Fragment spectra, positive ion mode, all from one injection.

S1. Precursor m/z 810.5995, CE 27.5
86.0967 7 C5H12N+
146.9822 12
184.0740 100 C5H15NO4P+
627.5325 5
Result: Ion C46H85NO8P+, likely [M+H]+ of C46H84NO8P; structure open. Class: Glycerophospholipids. RT 753 s.

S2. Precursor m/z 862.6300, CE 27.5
86.0965 6 C5H12N+
91.9522 8
184.0739 100 C5H15NO4P+
Result: [M+H]+ of PC 42:6, C50H88NO8P (rule-based lipid annotation). RT 775 s.

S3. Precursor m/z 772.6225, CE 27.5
86.0967 6 C5H12N+
91.9524 5
184.0739 100 C5H15NO4P+
Result: Lipid: PC O-36:2 (C44H86NO7P, [M+H]+). RT 855 s.

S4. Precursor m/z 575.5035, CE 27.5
57.0704 55 C4H9+
67.0547 46 C5H7+
69.0702 24 C5H9+
71.0859 47 C5H11+
81.0701 93 C6H9+
83.0857 37 C6H11+
85.1016 44 C6H13+
91.9505 30
95.0858 100 C7H11+
97.1015 20 C7H13+
109.1016 64 C8H13+
123.1173 32 C9H15+
263.2378 26 C18H31O+
575.5072 67 C37H67O4+ precursor
Result: Ion C37H67O4+, likely [M+H-H2O]+ of C37H68O5; structure open. RT 772 s.

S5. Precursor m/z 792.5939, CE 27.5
57.0340 21 C3H5O+
57.0704 28 C4H9+
60.9168 7
71.0858 42 C5H11+
85.1014 21 C6H13+
91.9512 29
184.0742 100 C5H15NO4P+
264.2701 39 C18H34N+
265.2730 35
Result: [M+H]+ of PC O-38:6, C46H82NO7P (rule-based lipid annotation). Sum composition; the individual chains are not resolved. RT 809 s.

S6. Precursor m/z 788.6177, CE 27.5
184.0740 100 C5H15NO4P+
Result: Ion C44H87NO8P+, likely [M+H]+ of C44H86NO8P; structure open. Class: Glycerophospholipids. RT 836 s.

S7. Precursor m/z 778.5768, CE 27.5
57.0703 16 C4H9+
67.0546 21 C5H7+
81.0702 16 C6H9+
91.0541 13 C7H7+
91.9535 39
95.0859 14 C7H11+
119.0863 15 C9H11+
184.0744 31 C5H15NO4P+
184.8523 13
198.7947 13
294.3172 21 C20H40N+
387.2902 100 C25H39O3+
392.2922 30 C20H43NO4P+
486.7791 13
Result: The ion is C45H81NO7P+. Class: Glycerophospholipids. RT 793 s.

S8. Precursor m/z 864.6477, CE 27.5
86.0968 5 C5H12N+
184.0740 100 C5H15NO4P+
Result: [M+H]+ of PC 42:5, C50H90NO8P (rule-based lipid annotation). RT 799 s.

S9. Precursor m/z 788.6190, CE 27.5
184.0740 100 C5H15NO4P+
Result: Ion C44H87NO8P+, likely [M+H]+ of C44H86NO8P; structure open. RT 814 s.

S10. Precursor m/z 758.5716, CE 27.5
184.0739 100 C5H15NO4P+
Result: Level 3: PC 34:2 | C42H80NO8P | [M+H]+. Only the total of carbons and double bonds is known. RT 840 s.

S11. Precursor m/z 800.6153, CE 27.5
184.0741 100 C5H15NO4P+
Result: Ion C45H87NO8P+, likely [M+H]+ of C45H86NO8P; structure open. RT 772 s.

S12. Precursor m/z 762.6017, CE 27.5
184.0740 100 C5H15NO4P+
Result: Ion C42H85NO8P+, likely [M+H]+ of C42H84NO8P; structure open. RT 801 s.

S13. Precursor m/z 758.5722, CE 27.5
184.0739 100 C5H15NO4P+
Result: Level 3: PC 34:2 | C42H80NO8P | [M+H]+. Only the total of carbons and double bonds is known. RT 817 s.

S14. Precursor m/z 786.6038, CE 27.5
184.0739 100 C5H15NO4P+
Result: The ion is C44H85NO8P+. RT 816 s.

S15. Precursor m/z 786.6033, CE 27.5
184.0740 100 C5H15NO4P+
Result: The ion is C44H85NO8P+. RT 838 s.

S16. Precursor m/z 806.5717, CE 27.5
86.0968 5 C5H12N+
91.9509 10
184.0739 100 C5H15NO4P+
185.0776 7
Result: Lipid PC 38:6 (C46H80NO8P, [M+H]+); chains and positions are not fixed. RT 844 s.

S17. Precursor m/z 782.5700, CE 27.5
86.0965 8 C5H12N+
91.9494 9
146.9820 11 C2H5NaO4P+
184.0740 100
355.3189 7
599.5018 4
641.5515 4 C40H74NaO4+
Result: The ion is C42H82NNaO8P+. RT 750 s.

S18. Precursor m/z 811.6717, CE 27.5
86.0967 5 C5H12N+
184.0739 100 C5H15NO4P+
Result: Lipid SM 42:3;O2 (C47H91N2O6P, [M+H]+); chains and positions are not fixed. RT 823 s.

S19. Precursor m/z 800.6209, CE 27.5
184.0740 100 C5H15NO4P+
185.0775 11
Result: Ion C45H87NO8P+, likely [M+H]+ of C45H86NO8P; structure open. Class: Glycerophospholipids. RT 830 s.

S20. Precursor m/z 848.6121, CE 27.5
86.0967 5 C5H12N+
184.0740 100 C5H15NO4P+
Result: Ion C49H87NO8P+, likely [M+H]+ of C49H86NO8P; structure open. Class: Glycerophospholipids. RT 751 s.

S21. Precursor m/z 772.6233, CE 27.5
86.0969 5 C5H12N+
91.9529 5
184.0739 100 C5H15NO4P+
Result: ether phosphatidylcholine; PC O-36:2; C44H86NO7P; [M+H]+. Sum composition; the individual chains are not resolved. RT 809 s.

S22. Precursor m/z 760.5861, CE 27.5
184.0739 100 C5H15NO4P+
185.0774 7
Result: Ion C42H83NO8P+, likely [M+H]+ of C42H82NO8P; structure open. RT 777 s.

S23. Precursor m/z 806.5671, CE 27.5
86.0968 6 C5H12N+
91.9500 7
146.9825 5
184.0740 100 C5H15NO4P+
Result: Lipid PC 38:6 (C46H80NO8P, [M+H]+); chains and positions are not fixed. RT 770 s.

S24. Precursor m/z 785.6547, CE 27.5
86.0967 4 C5H12N+
184.0740 100 C5H15NO4P+
Result: Lipid SM 40:2;O2 (C45H89N2O6P, [M+H]+); chains and positions are not fixed. RT 804 s.

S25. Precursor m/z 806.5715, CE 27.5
71.0860 7 C5H11+
85.1016 6 C6H13+
91.9489 7
91.9544 7
184.0740 100 C5H15NO4P+
Result: PC 38:6, C46H80NO8P, [M+H]+; phosphatidylcholine by its class-specific fragments. Sum composition; the individual chains are not resolved. RT 817 s.

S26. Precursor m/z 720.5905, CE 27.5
57.0703 8 C4H9+
85.1018 5 C6H13+
91.9495 15
91.9547 10
109.1010 5 C8H13+
109.8421 5
129.8882 5
140.9501 5
184.0738 100 C5H15NO4P+
285.0027 5
579.5327 16 C37H71O4+
675.9850 6
Result: Level 3: PC O-32:0 | C40H82NO7P | [M+H]+. Only the total of carbons and double bonds is known. RT 791 s.

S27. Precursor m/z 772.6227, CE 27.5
91.9486 7
91.9545 4
184.0739 100 C5H15NO4P+
Result: Level 3: PC O-36:2 | C44H86NO7P | [M+H]+. Only the total of carbons and double bonds is known. RT 833 s.

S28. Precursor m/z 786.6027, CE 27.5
184.0741 100 C5H15NO4P+
185.0776 8
Result: The ion is C44H85NO8P+. Class: Glycerophospholipids. RT 795 s.

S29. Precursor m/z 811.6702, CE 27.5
86.0967 4 C5H12N+
146.9823 4
184.0739 100 C5H15NO4P+
Result: Lipid SM 42:3;O2 (C47H91N2O6P, [M+H]+); chains and positions are not fixed. RT 846 s.

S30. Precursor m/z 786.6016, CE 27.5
184.0740 100 C5H15NO4P+
Result: The ion is C44H85NO8P+. Class: Glycerophospholipids. RT 746 s.

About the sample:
Source: Mus musculus
MS platform: Thermo Q Exactive Orbitrap
Medium: control diet
Treatment: dimethyl fumarate
Material: blood plasma
Run details: diet: ctrl; sample source: Plasma; chromatography: Reversed phase; Thermo Acclaim C30 (150 x 2.1mm,3um)
Data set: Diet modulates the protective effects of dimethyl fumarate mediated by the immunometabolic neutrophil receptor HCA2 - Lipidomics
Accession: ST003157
